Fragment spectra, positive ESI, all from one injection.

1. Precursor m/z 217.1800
strong (>30%): 111.117 [C8H15+ (C4H10O3 lost)] 129.127 [C8H17O+ (C4H8O2 lost)] 199.169 [C12H23O2+ (H2O lost)]
medium (5-30%): 69.070 [C5H9+ (C7H16O3 lost)] 203.896
weak (<5%): 128.951 143.107 155.070
Assignment: Ion C12H25O3+, likely [M+H]+ of C12H24O3; structure open. Estimated probability 0.99. Eluted at 1133 s.
Ranked candidates for C12H24O3 [M+H]+: CC(C)C(=O)OCC(C)(C)C(O)C(C)C: 0.10 | 3-hydroxy-2,4,4-trimethylpentyl 2-methylpropanoate, CC(C)C(=O)OCC(C)C(O)C(C)(C)C: 0.03 | other: 0.87

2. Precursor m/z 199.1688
strong (>30%): 69.070 [C5H9+ (C7H14O2 lost)] 111.117 [C8H15+ (C4H8O2 lost)]
weak (<5%): 83.017 94.889 172.798
Assignment: Ion formula C12H23O2+; adduct and structure open. Estimated probability 0.92. Eluted at 1170 s.

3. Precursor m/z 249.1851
strong (>30%): 161.096 [C11H13O+ (C5H12O lost)] 176.119 [C12H16O+•]
medium (5-30%): 150.067 [C9H10O2+•] 160.124 175.111 [C12H15O+ (C4H10O lost)] 193.122 [C12H17O2+ (C4H8 lost)] 203.895
weak (<5%): 133.101 [C10H13+ (C6H12O2 lost)] 159.176 201.035 203.810 203.980 231.173
Assignment: Ion formula C16H25O2+; adduct and structure open. Estimated probability 0.96. Eluted at 1355 s.

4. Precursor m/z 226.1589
strong (>30%): 226.159 [C16H20N+ (precursor)]
medium (5-30%): 134.096 [C9H12N+ (C7H8 lost)] 170.096 [C12H12N+ (C4H8 lost)]
weak (<5%): 148.112 149.120 [C10H15N+•] 203.890 211.135
Assignment: Ion formula C16H20N+; adduct and structure open. Class: Benzene and substituted derivatives. Estimated probability 1.00. Eluted at 1570 s.

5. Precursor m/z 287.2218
strong (>30%): 199.169 [C12H23O2+ (C4H8O2 lost)]
medium (5-30%): 111.117 [C8H15+ (C8H16O4 lost)] 222.969 224.966
weak (<5%): 69.070 125.000 160.976 186.992 203.885 245.174
Assignment: Ion C16H31O4+, likely [M+H]+ of C16H30O4; structure open. Estimated probability 1.00. Eluted at 1616 s.
Ranked candidates for C16H30O4 [M+H]+: 2,2,4-Trimethyl-1,3-pentadienol diisobutyrate, CC(C)C(=O)OCC(C)(C)C(OC(=O)C(C)C)C(C)C: 0.19 | CCCOC(=O)C(C)(C)CCC(C)(C)C(=O)OCCC (in silico): 0.04 | dipropyl 2-(2-methylpropyl)-2-propan-2-ylpropanedioate, CCCOC(=O)C(CC(C)C)(C(=O)OCCC)C(C)C: 0.03 | other: 0.74

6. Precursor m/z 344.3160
strong (>30%): 203.894 283.263 [C18H35O2+ (C2H7NO lost)]
medium (5-30%): 106.086 [C4H12NO2+] 128.132 201.022 207.080 248.013 256.743 284.266 293.763 321.105 325.155 326.305 [C20H40NO2+ (H2O lost)] 329.788
Assignment: Ion formula C20H42NO3+; adduct and structure open. Estimated probability 0.98. Eluted at 1668 s.
Ranked candidates for C20H41NO3 [M+H]+: N,N-bis(2-hydroxyethyl)hexadecanamide, CCCCCCCCCCCCCCCC(=O)N(CCO)CCO: 0.24 | other: 0.76

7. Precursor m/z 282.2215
strong (>30%): 134.096 [C9H12N+ (C11H16 lost)] 211.135 [C15H17N+•] 282.221 [C20H28N+ (precursor)]
medium (5-30%): 170.096 [C12H12N+ (C8H16 lost)] 210.128 [C15H16N+ (C5H12 lost)]
weak (<5%): 181.089 182.096 196.112 [C14H14N+ (C6H14 lost)]
Assignment: Ion C20H28N+, likely [M+H]+ of C20H27N; structure open. Class: Benzene and substituted derivatives. Estimated probability 0.98. Eluted at 1862 s.
Ranked candidates for C20H27N [M+H]+: N-phenyl-4-(2,4,4-trimethylpentan-2-yl)aniline, CC(C)(C)CC(C)(C)c1ccc(Nc2ccccc2)cc1: 0.32 | DBDPA, CC(C)(C)c1ccc(Nc2ccc(C(C)(C)C)cc2)cc1: 0.04 | other: 0.64

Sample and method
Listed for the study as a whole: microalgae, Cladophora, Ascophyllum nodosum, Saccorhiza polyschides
MS platform: LTQ Orbitrap
Material: microalgal culture extract
Extract: ethyl acetate
Strain: CCAP 211-21A
Dataset: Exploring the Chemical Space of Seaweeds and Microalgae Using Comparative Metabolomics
Tags: microalgae, seaweed, comparative metabolomics, chemical diversity
MassIVE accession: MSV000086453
